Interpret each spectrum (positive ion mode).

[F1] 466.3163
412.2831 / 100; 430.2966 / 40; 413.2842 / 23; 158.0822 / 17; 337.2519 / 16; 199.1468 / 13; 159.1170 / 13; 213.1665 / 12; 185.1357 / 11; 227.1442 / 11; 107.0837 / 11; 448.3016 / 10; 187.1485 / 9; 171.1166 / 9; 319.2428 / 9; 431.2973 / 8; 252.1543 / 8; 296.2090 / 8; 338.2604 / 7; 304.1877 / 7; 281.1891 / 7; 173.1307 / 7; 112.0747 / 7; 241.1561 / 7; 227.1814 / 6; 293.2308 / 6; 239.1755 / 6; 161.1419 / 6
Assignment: [M+H]+ of C26H43NO6. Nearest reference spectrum glycocholic acid, CC(CCC(O)=NCC(=O)O)C1CCC2C3C(O)CC4CC(O)CCC4(C)C3CC(O)C12C; the fit is partial, so an isomer is as likely. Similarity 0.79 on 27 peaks. It comes off at 177 s.
Assigned peaks: 158.0822: C7H12NO3+; 159.1170: C12H15+; 171.1166: C13H15+; 187.1485: C14H19+; 199.1468: C15H19+; 227.1442: C16H19O+; 293.2308: C15H33O5+ (C11H11NO lost); 319.2428: C24H31+ (C2H13NO6 lost); 337.2519: C24H33O+ (C2H11NO5 lost); 412.2831: C26H38NO3+ (3 H2O lost); 430.2966: C26H40NO4+ (2 H2O lost)

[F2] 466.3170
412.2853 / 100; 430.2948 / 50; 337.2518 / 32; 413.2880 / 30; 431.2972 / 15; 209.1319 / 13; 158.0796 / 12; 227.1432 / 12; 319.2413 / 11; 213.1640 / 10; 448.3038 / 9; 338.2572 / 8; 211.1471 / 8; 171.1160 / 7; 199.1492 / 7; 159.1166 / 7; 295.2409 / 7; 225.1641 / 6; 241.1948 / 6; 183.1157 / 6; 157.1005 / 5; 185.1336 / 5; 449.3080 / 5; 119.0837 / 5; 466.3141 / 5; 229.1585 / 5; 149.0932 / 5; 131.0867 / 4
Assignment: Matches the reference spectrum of glycocholic acid. Formula C26H43NO6, ion [M+H]+, structure CC(CCC(O)=NCC(=O)O)C1CCC2C3C(O)CC4CC(O)CCC4(C)C3CC(O)C12C. It comes off at 183 s.
Assigned peaks: 157.1005: C12H13+; 159.1166: C12H15+; 171.1160: C13H15+; 183.1157: C14H15+; 185.1336: C14H17+; 199.1492: C15H19+; 209.1319: C16H17+; 211.1471: C16H19+; 213.1640: C16H21+; 225.1641: C17H21+; 227.1432: C16H19O+; 229.1585: C16H21O+; 241.1948: C18H25+; 319.2413: C24H31+ (C2H13NO6 lost); 337.2518: C24H33O+ (C2H11NO5 lost); 412.2853: C26H38NO3+ (3 H2O lost); 430.2948: C26H40NO4+ (2 H2O lost); 448.3038: C26H42NO5+ (H2O lost); 466.3141: C26H44NO6+ precursor

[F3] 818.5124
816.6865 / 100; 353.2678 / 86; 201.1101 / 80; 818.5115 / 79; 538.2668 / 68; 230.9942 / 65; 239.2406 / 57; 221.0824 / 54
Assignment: Unknown. It comes off at 661 s.

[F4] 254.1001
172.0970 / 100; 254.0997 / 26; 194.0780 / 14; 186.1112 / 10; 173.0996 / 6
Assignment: Ion C10H17NNaO5+, likely [M+Na]+ of C10H17NO5; structure open. Estimated probability 0.91. It comes off at 663 s.
Ranked candidates for C10H17NO5 [M+Na]+: 42% 2-[acetyl(2-acetyloxyethyl)amino]ethyl acetate, CC(=O)OCCN(CCOC(C)=O)C(C)=O; 4% (2-acetamido-3-acetyloxybutyl) acetate, CC(=O)NC(COC(C)=O)C(C)OC(C)=O; 3% CC(=O)OCC(COC(C)=O)N(C)C(C)=O (in silico); 51% something else
Assigned peaks: 172.0970: C8H14NO3+ (C2H3NaO2 lost); 194.0780: C8H13NNaO3+ (C2H4O2 lost); 254.0997: C10H17NNaO5+ precursor

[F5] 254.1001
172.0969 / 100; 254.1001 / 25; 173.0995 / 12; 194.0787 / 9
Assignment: Ion C10H17NNaO5+, likely [M+Na]+ of C10H17NO5; structure open. Estimated probability 0.91. It comes off at 665 s.
Ranked candidates for C10H17NO5 [M+Na]+: 42% 2-[acetyl(2-acetyloxyethyl)amino]ethyl acetate, CC(=O)OCCN(CCOC(C)=O)C(C)=O; 4% (2-acetamido-3-acetyloxybutyl) acetate, CC(=O)NC(COC(C)=O)C(C)OC(C)=O; 3% CC(=O)OCC(COC(C)=O)N(C)C(C)=O (in silico); 51% something else
Assigned peaks: 172.0969: C8H14NO3+ (C2H3NaO2 lost); 194.0787: C8H13NNaO3+ (C2H4O2 lost); 254.1001: C10H17NNaO5+ precursor

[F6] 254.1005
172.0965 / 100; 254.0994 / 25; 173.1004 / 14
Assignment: Ion C10H17NNaO5+, likely [M+Na]+ of C10H17NO5; structure open. Estimated probability 0.91. It comes off at 694 s.
Ranked candidates for C10H17NO5 [M+Na]+: 42% 2-[acetyl(2-acetyloxyethyl)amino]ethyl acetate, CC(=O)OCCN(CCOC(C)=O)C(C)=O; 4% (2-acetamido-3-acetyloxybutyl) acetate, CC(=O)NC(COC(C)=O)C(C)OC(C)=O; 3% CC(=O)OCC(COC(C)=O)N(C)C(C)=O (in silico); 51% something else
Assigned peaks: 172.0965: C8H14NO3+ (C2H3NaO2 lost); 254.0994: C10H17NNaO5+ precursor

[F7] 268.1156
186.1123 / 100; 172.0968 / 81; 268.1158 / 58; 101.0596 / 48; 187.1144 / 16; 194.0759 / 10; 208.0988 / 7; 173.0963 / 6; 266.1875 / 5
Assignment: Ion C11H19NNaO5+, likely [M+Na]+ of C11H19NO5; structure open. Estimated probability 0.96. It comes off at 700 s.
Ranked candidates for C11H19NO5 [M+Na]+: 11% CCC(=O)OCCN(CCOC(C)=O)C(C)=O (in silico); 9% 2-[formyl(2-propanoyloxyethyl)amino]ethyl propanoate, CCC(=O)OCCN(C=O)CCOC(=O)CC; 80% something else
Assigned peaks: 101.0596: C5H9O2+ (C6H10NNaO3 lost); 172.0968: C8H14NO3+ (C3H5NaO2 lost); 186.1123: C9H16NO3+ (C2H3NaO2 lost); 268.1158: C11H19NNaO5+ precursor

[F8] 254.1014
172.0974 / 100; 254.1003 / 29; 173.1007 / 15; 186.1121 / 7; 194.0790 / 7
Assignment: Ion C10H17NNaO5+, likely [M+Na]+ of C10H17NO5; structure open. Estimated probability 0.91. It comes off at 727 s.
Ranked candidates for C10H17NO5 [M+Na]+: 42% 2-[acetyl(2-acetyloxyethyl)amino]ethyl acetate, CC(=O)OCCN(CCOC(C)=O)C(C)=O; 4% (2-acetamido-3-acetyloxybutyl) acetate, CC(=O)NC(COC(C)=O)C(C)OC(C)=O; 3% CC(=O)OCC(COC(C)=O)N(C)C(C)=O (in silico); 51% something else
Assigned peaks: 172.0974: C8H14NO3+ (C2H3NaO2 lost); 186.1121: C9H16NO3+ (CHNaO2 lost); 194.0790: C8H13NNaO3+ (C2H4O2 lost); 254.1003: C10H17NNaO5+ precursor

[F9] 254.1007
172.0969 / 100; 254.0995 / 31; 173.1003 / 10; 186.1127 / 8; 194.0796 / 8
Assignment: Ion C10H17NNaO5+, likely [M+Na]+ of C10H17NO5; structure open. Estimated probability 0.91. It comes off at 728 s.
Ranked candidates for C10H17NO5 [M+Na]+: 42% 2-[acetyl(2-acetyloxyethyl)amino]ethyl acetate, CC(=O)OCCN(CCOC(C)=O)C(C)=O; 4% (2-acetamido-3-acetyloxybutyl) acetate, CC(=O)NC(COC(C)=O)C(C)OC(C)=O; 3% CC(=O)OCC(COC(C)=O)N(C)C(C)=O (in silico); 51% something else
Assigned peaks: 172.0969: C8H14NO3+ (C2H3NaO2 lost); 186.1127: C9H16NO3+ (CHNaO2 lost); 194.0796: C8H13NNaO3+ (C2H4O2 lost); 254.0995: C10H17NNaO5+ precursor

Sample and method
Acquired on: maXis
Study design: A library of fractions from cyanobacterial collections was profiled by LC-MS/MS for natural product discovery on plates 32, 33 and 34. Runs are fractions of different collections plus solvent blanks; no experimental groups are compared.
Run type: blank
Dataset: Cyanobacteria Plate 32 33 34
